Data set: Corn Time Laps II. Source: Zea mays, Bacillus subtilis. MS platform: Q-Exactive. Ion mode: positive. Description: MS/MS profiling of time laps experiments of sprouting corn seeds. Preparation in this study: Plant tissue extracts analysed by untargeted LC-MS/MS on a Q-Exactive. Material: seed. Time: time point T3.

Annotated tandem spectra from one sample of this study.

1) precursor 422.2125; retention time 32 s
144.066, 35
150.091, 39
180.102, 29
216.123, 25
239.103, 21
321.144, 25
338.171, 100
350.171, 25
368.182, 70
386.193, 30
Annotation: Ion C17H32N3O9+, likely [M+H]+ of C17H31N3O9; structure open.
Annotated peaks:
  144.066 C6H10NO3+
  150.091 C9H12NO+
  180.102 C10H14NO2+
  216.123 C10H18NO4+
  321.144 C16H21N2O5+
  338.171 C16H24N3O5+ loss of CH8O4
  350.171 C17H24N3O5+ loss of H8O4
  368.182 C17H26N3O6+ loss of 3 H2O
  386.193 C17H28N3O7+ loss of 2 H2O

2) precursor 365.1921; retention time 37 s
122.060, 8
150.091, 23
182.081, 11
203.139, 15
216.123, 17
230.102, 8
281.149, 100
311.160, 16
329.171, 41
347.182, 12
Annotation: Ion C15H29N2O8+, likely [M+H]+ of C15H28N2O8; structure open.
Annotated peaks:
  122.060 C7H8NO+
  150.091 C9H12NO+
  182.081 C9H12NO3+
  203.139 C9H19N2O3+
  216.123 C10H18NO4+
  230.102 C10H16NO5+
  281.149 C14H21N2O4+ loss of CH8O4
  311.160 C15H23N2O5+ loss of 3 H2O
  329.171 C15H25N2O6+ loss of 2 H2O
  347.182 C15H27N2O7+ loss of H2O

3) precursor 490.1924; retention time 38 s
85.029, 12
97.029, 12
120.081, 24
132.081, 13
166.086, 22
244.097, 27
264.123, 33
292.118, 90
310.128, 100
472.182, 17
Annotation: Ion formula C21H32NO12+; adduct and structure open.
Annotated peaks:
  85.029 C4H5O2+
  97.029 C5H5O2+
  120.081 C8H10N+
  132.081 C9H10N+
  166.086 C9H12NO2+
  244.097 C14H14NO3+
  264.123 C14H18NO4+
  292.118 C15H18NO5+
  310.128 C15H20NO6+
  472.182 C21H30NO11+ loss of H2O
